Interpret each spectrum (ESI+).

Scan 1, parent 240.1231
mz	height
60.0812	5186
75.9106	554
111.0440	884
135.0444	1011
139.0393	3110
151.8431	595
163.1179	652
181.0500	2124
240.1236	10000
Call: Ion formula C12H18NO4+; adduct and structure open. Class: Carboxylic acids and derivatives. Confidence 1.00. tR 1.6 min.
Annotated peaks: 240.1236: precursor; 181.0500: C9H9O4+ (loss of C3H9N); 139.0393: C7H7O3+; 135.0444: C8H7O2+; 111.0440: C6H7O2+; 60.0812: C3H10N+
Structure candidates for C12H17NO4 [M]+, most likely first: 3-(3,4-dihydroxyphenyl)-2-(trimethylazaniumyl)propanoate, C[N+](C)(C)C(Cc1ccc(O)c(O)c1)C(=O)[O-]: 0.22; other: 0.78

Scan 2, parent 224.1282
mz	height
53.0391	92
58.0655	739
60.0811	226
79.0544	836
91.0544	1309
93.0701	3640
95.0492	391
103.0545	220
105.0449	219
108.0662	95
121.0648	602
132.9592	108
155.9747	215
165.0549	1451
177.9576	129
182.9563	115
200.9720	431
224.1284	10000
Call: Ion formula C12H18NO3+; adduct and structure open. Confidence 1.00. tR 2.2 min.
Annotated peaks: 224.1284: precursor; 165.0549: C9H9O3+ (loss of C3H9N); 121.0648: C8H9O+; 103.0545: C8H7+; 95.0492: C6H7O+; 93.0701: C7H9+; 91.0544: C7H7+; 79.0544: C6H7+; 60.0811: C3H10N+; 58.0655: C3H8N+
Structure candidates for C12H18NO3 [M]+, most likely first: tyrosine betaine, C[N+](C)(C)C(Cc1ccc(O)cc1)C(=O)O: 0.10; C[N+](C)(C)CC(OC(=O)O)c1ccccc1 (in silico): 0.05; other: 0.85

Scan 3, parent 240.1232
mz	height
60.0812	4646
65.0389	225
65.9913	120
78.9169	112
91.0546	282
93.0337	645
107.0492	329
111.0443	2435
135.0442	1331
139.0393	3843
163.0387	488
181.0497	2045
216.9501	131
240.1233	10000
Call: Ion formula C12H18NO4+; adduct and structure open. Class: Carboxylic acids and derivatives. Confidence 1.00. tR 3.3 min.
Annotated peaks: 240.1233: precursor; 181.0497: C9H9O4+ (loss of C3H9N); 163.0387: C9H7O3+ (loss of C3H11NO); 139.0393: C7H7O3+; 135.0442: C8H7O2+; 111.0443: C6H7O2+; 107.0492: C7H7O+; 93.0337: C6H5O+; 91.0546: C7H7+; 65.0389: C5H5+; 60.0812: C3H10N+

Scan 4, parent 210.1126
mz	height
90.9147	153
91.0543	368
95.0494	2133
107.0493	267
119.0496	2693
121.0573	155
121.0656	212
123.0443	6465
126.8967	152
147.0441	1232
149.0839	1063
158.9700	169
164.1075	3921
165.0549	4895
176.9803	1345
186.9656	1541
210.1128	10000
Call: C11H16NO3+; most likely C11H15NO3 as [M+H]+. No structure assigned. Class: Carboxylic acids and derivatives. Confidence 0.98. tR 4.0 min.
Annotated peaks: 210.1128: precursor; 165.0549: C9H9O3+ (loss of C2H7N); 164.1075: C10H14NO+ (loss of CH2O2); 149.0839: C9H11NO+•; 147.0441: C9H7O2+ (loss of C2H9NO); 123.0443: C7H7O2+ (loss of C4H9NO); 119.0496: C8H7O+ (loss of C3H9NO2); 107.0493: C7H7O+; 95.0494: C6H7O+; 91.0543: C7H7+
Structure candidates for C11H15NO3 [M+H]+, most likely first: CN(C)C(Cc1ccc(O)cc1)C(=O)O: 0.33; other: 0.67

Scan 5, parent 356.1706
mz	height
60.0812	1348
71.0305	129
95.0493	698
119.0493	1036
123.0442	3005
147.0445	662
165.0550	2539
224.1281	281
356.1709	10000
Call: Ion formula probably C17H26NO7+. Confidence 0.89. tR 4.2 min.
Annotated peaks: 356.1709: precursor; 224.1281: C12H18NO3+; 165.0550: C9H9O3+; 147.0445: C9H7O2+; 123.0442: C7H7O2+; 119.0493: C8H7O+; 95.0493: C6H7O+; 60.0812: C3H10N+

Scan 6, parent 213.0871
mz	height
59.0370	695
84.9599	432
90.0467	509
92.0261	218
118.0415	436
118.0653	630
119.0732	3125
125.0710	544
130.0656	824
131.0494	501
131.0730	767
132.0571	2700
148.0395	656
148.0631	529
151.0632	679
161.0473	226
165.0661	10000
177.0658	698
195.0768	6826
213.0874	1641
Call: Level 2: C9H12N2O4 | [M+H]+ | NC(CO)C(O)c1ccc([N+](=O)[O-])cc1 Stereochemistry is not determined. Belongs to Benzenoids / Benzene and substituted derivatives. tR 4.5 min.
Annotated peaks: 213.0874: precursor; 195.0768: C9H11N2O3+ (loss of H2O); 177.0658: C9H9N2O2+ (loss of 2 H2O); 165.0661: C8H9N2O2+ (loss of CH4O2); 148.0395: C8H6NO2+ (loss of CH7NO2); 119.0732: C8H9N+•; 118.0653: C8H8N+ (loss of CH5NO4)

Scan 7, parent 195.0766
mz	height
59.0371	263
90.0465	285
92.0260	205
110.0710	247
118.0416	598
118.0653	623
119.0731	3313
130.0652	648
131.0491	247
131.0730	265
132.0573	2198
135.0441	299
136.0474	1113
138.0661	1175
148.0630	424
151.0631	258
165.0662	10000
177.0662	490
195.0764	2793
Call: Ion formula C9H11N2O3+; adduct and structure open. Class: Benzene and substituted derivatives. Confidence 1.00. Co-elutes with scan 6, which gives this ion as a fragment: possibly formed in the source. tR 4.6 min.
Annotated peaks: 195.0764: precursor; 177.0662: C9H9N2O2+ (loss of H2O); 165.0662: C8H9N2O2+ (loss of CH2O); 119.0731: C8H9N+•; 118.0653: C8H8N+ (loss of CH3NO3)

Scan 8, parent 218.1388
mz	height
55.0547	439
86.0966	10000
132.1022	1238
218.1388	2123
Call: Ion formula C10H20NO4+; adduct and structure open. Class: Carboxylic acids and derivatives. Confidence 1.00. tR 5.4 min.
Annotated peaks: 218.1388: precursor; 132.1022: C6H14NO2+ (loss of C4H6O2); 86.0966: C5H12N+; 55.0547: C4H7+

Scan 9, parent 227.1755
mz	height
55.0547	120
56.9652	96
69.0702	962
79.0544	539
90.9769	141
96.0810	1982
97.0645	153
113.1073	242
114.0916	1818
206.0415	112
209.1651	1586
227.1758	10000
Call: Ion formula C12H23N2O2+; adduct and structure open. Confidence 0.99. tR 5.7 min.
Annotated peaks: 227.1758: precursor; 209.1651: C12H21N2O+ (loss of H2O); 114.0916: C6H12NO+; 113.1073: C6H13N2+; 97.0645: C6H9O+; 96.0810: C6H10N+; 79.0544: C6H7+; 69.0702: C5H9+; 55.0547: C4H7+

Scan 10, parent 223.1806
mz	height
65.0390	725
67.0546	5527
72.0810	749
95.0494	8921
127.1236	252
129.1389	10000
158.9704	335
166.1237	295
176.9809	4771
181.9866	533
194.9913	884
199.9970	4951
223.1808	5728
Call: C13H23N2O+; most likely C13H22N2O as [M+H]+. No structure assigned. Confidence 0.93. tR 6.6 min.
Annotated peaks: 223.1808: precursor; 129.1389: C7H17N2+ (loss of C6H6O); 95.0494: C6H7O+; 72.0810: C4H10N+; 67.0546: C5H7+; 65.0390: C5H5+
Structure candidates for C13H22N2O [M+H]+, most likely first: Nigragillin, CC=CC=CC(=O)N1CC(C)N(C)CC1C: 0.28; 1-(2,4,6-trimethylpiperazin-1-yl)hexa-2,4-dien-1-one, CC=CC=CC(=O)N1C(C)CN(C)CC1C: 0.10; other: 0.62

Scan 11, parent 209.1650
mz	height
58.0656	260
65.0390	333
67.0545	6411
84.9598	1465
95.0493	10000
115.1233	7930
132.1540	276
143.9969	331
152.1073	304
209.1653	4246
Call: Ion formula C12H21N2O+; adduct and structure open. Confidence 1.00. tR 6.8 min.
Annotated peaks: 209.1653: precursor; 115.1233: C6H15N2+ (loss of C6H6O); 95.0493: C6H7O+; 67.0545: C5H7+

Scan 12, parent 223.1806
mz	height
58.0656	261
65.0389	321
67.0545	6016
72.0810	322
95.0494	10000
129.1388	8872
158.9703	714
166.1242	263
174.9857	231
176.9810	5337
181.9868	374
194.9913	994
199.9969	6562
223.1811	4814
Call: C13H23N2O+; most likely C13H22N2O as [M+H]+. No structure assigned. Confidence 0.92. tR 7.0 min.
Annotated peaks: 223.1811: precursor; 129.1388: C7H17N2+ (loss of C6H6O); 95.0494: C6H7O+; 67.0545: C5H7+
Structure candidates for C13H22N2O [M+H]+, most likely first: Nigragillin, CC=CC=CC(=O)N1CC(C)N(C)CC1C: 0.21; 1-(2,4,6-trimethylpiperazin-1-yl)hexa-2,4-dien-1-one, CC=CC=CC(=O)N1C(C)CN(C)CC1C: 0.10; other: 0.69

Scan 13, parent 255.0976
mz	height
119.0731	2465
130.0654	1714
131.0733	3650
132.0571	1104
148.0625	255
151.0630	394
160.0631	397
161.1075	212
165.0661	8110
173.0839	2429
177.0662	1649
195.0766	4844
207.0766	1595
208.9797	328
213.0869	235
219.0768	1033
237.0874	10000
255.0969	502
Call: Ion formula C11H15N2O5+; adduct and structure open. Class: Benzene and substituted derivatives. Confidence 1.00. tR 7.3 min.
Annotated peaks: 255.0969: precursor; 237.0874: C11H13N2O4+ (loss of H2O); 219.0768: C11H11N2O3+ (loss of 2 H2O); 207.0766: C10H11N2O3+ (loss of CH4O2); 195.0766: C9H11N2O3+ (loss of C2H4O2); 177.0662: C9H9N2O2+ (loss of C2H6O3); 165.0661: C8H9N2O2+ (loss of C3H6O3); 132.0571: C9H8O+•; 131.0733: C9H9N+•; 130.0654: C9H8N+; 119.0731: C8H9N+•

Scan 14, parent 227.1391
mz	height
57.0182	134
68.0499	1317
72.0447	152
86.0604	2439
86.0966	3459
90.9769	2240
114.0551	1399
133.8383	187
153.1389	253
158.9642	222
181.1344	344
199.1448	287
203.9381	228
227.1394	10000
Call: C11H19N2O3+; most likely C11H18N2O3 as [M+H]+. No structure assigned. Class: Carboxylic acids and derivatives. Confidence 0.97. tR 7.4 min.
Annotated peaks: 227.1394: precursor; 199.1448: C10H19N2O2+ (loss of CO); 181.1344: C10H17N2O+ (loss of CH2O2); 153.1389: C9H17N2+ (loss of C2H2O3); 114.0551: C5H8NO2+; 86.0966: C5H12N+; 86.0604: C4H8NO+; 72.0447: C3H6NO+; 68.0499: C4H6N+
Structure candidates for C11H18N2O3 [M+H]+, most likely first: CC(C)CC1NC(=O)C2C(O)CCN2C1=O: 0.23; cyclo(L-Leu-L-4-Hyp), CC(C)CC1NC(=O)C2CC(O)CN2C1=O: 0.14; CC(C)CC1N=C(O)C2CCC(O)N2C1=O: 0.04; other: 0.59

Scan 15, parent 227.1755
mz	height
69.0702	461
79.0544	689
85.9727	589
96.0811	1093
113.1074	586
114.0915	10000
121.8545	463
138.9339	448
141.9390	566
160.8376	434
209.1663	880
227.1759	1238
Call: Ion formula C12H23N2O2+; adduct and structure open. Confidence 0.98. tR 11.0 min.
Annotated peaks: 227.1759: precursor; 114.0915: C6H12NO+; 113.1074: C6H13N2+; 96.0811: C6H10N+; 79.0544: C6H7+; 69.0702: C5H9+

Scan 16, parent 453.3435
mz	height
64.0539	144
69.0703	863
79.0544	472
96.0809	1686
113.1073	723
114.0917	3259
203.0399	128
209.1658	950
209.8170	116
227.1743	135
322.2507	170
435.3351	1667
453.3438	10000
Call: Ion formula C24H45N4O4+; adduct and structure open. Class: Lactams. Confidence 0.99. tR 11.1 min.
Annotated peaks: 453.3438: precursor; 435.3351: C24H43N4O3+ (loss of H2O); 209.1658: C12H21N2O+; 114.0917: C6H12NO+; 113.1073: C6H13N2+; 96.0809: C6H10N+; 79.0544: C6H7+; 69.0703: C5H9+

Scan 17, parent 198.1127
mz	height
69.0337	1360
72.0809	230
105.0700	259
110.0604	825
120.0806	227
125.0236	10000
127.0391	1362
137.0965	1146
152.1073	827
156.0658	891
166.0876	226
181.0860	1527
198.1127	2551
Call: Ion formula C10H16NO3+; adduct and structure open. Class: Pyrans. Confidence 1.00. tR 13.0 min.
Annotated peaks: 198.1127: precursor; 181.0860: C10H13O3+ (loss of NH3); 156.0658: C7H10NO3+ (loss of C3H6); 152.1073: C9H14NO+ (loss of CH2O2); 137.0965: C9H13O+ (loss of CH3NO2); 127.0391: C6H7O3+ (loss of C4H9N); 125.0236: C6H5O3+ (loss of C4H11N); 110.0604: C6H8NO+ (loss of C4H8O2); 69.0337: C4H5O+

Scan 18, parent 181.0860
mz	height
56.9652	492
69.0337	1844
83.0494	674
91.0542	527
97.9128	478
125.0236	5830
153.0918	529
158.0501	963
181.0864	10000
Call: Ion formula C10H13O3+; adduct and structure open. Confidence 1.00. tR 13.0 min.
Annotated peaks: 181.0864: precursor; 153.0918: C9H13O2+ (loss of CO); 125.0236: C6H5O3+ (loss of C4H8); 91.0542: C7H7+ (loss of C3H6O3); 83.0494: C5H7O+ (loss of C5H6O2); 69.0337: C4H5O+

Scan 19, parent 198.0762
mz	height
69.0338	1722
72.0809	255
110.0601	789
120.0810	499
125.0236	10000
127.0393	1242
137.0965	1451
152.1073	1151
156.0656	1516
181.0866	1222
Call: C9H12NO4+; most likely C9H11NO4 as [M+H]+. No structure assigned. Class: Pyrans. Confidence 0.99. tR 13.1 min.
Annotated peaks: 156.0656: C7H10NO3+ (loss of C2H2O); 127.0393: C6H7O3+ (loss of C3H5NO); 125.0236: C6H5O3+ (loss of C3H7NO); 120.0810: C8H10N+ (loss of CH2O4); 110.0601: C6H8NO+ (loss of C3H4O3); 69.0338: C4H5O+
Structure candidates for C9H11NO4 [M+H]+, most likely first: COc1cc(C(N)C(C)=O)oc(=O)c1 (in silico): 0.12; COc1cc(CNC(C)=O)oc(=O)c1 (in silico): 0.05; N-(3-hydroxy-5-methoxyphenoxy)acetamide, COc1cc(O)cc(ONC(C)=O)c1: 0.05; other: 0.78

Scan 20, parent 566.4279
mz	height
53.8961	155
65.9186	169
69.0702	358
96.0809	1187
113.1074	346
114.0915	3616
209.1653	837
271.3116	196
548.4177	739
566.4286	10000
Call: Ion formula probably C30H56N5O5+. Confidence 0.59. tR 13.1 min.
Annotated peaks: 566.4286: precursor; 548.4177: C30H54N5O4+ (loss of H2O); 271.3116: C17H39N2+; 209.1653: C12H21N2O+; 114.0915: C6H12NO+; 113.1074: C6H13N2+; 96.0809: C6H10N+; 69.0702: C5H9+

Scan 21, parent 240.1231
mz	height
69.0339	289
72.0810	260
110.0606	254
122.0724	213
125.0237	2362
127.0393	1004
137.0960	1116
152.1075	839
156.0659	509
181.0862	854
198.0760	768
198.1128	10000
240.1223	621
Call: [M+H]+ of N-[1-(4-methoxy-6-oxopyran-2-yl)-2-methylpropyl]acetamide (C12H17NO4); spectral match. COc1cc(C(NC(C)=O)C(C)C)oc(=O)c1 Isomers are not excluded. (Pyrans). tR 13.2 min.
Annotated peaks: 240.1223: precursor; 198.1128: C10H16NO3+ (loss of C2H2O); 198.0760: C9H12NO4+ (loss of C3H6); 181.0862: C10H13O3+ (loss of C2H5NO); 156.0659: C7H10NO3+ (loss of C5H8O); 152.1075: C9H14NO+ (loss of C3H4O3); 137.0960: C9H13O+; 127.0393: C6H7O3+; 125.0237: C6H5O3+; 110.0606: C6H8NO+; 72.0810: C4H10N+; 69.0339: C4H5O+

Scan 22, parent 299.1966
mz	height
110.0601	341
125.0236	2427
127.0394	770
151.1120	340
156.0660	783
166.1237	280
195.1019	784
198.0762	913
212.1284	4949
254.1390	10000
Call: Ion formula probably C15H27N2O4+. Confidence 0.51. tR 15.3 min.
Annotated peaks: 254.1390: C13H20NO4+ (loss of C2H7N); 212.1284: C11H18NO3+ (loss of C4H9NO); 198.0762: C9H12NO4+; 195.1019: C11H15O3+; 156.0660: C7H10NO3+; 127.0394: C6H7O3+; 125.0236: C6H5O3+

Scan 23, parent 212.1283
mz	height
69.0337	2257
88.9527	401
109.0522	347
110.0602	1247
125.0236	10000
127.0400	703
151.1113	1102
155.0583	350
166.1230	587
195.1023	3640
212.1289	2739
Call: Ion formula C11H18NO3+; adduct and structure open. Class: Pyrans. Confidence 1.00. tR 15.3 min.
Annotated peaks: 212.1289: precursor; 195.1023: C11H15O3+ (loss of NH3); 166.1230: C10H16NO+ (loss of CH2O2); 151.1113: C10H15O+ (loss of CH3NO2); 127.0400: C6H7O3+ (loss of C5H11N); 125.0236: C6H5O3+ (loss of C5H13N); 110.0602: C6H8NO+; 69.0337: C4H5O+

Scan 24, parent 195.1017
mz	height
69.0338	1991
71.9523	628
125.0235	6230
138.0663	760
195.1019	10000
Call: Ion formula C11H15O3+; adduct and structure open. Confidence 1.00. tR 15.3 min.
Annotated peaks: 195.1019: precursor; 125.0235: C6H5O3+ (loss of C5H10); 69.0338: C4H5O+

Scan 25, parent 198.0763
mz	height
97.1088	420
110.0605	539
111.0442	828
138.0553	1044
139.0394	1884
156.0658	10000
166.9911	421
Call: Ion formula C9H12NO4+; adduct and structure open. Confidence 1.00. tR 15.3 min.
Annotated peaks: 156.0658: C7H10NO3+ (loss of C2H2O); 139.0394: C7H7O3+ (loss of C2H5NO); 138.0553: C7H8NO2+ (loss of C2H4O2); 111.0442: C6H7O2+ (loss of C3H5NO2); 110.0605: C6H8NO+ (loss of C3H4O3)

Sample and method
Source: Camellia sinensis
Instrument: Thermo Q-Exactive Focus
Study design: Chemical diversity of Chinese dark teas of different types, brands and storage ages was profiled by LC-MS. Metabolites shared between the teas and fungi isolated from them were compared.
Material: dark tea leaves
Title: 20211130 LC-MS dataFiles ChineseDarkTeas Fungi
Keywords: Chinese dark teas, fungi
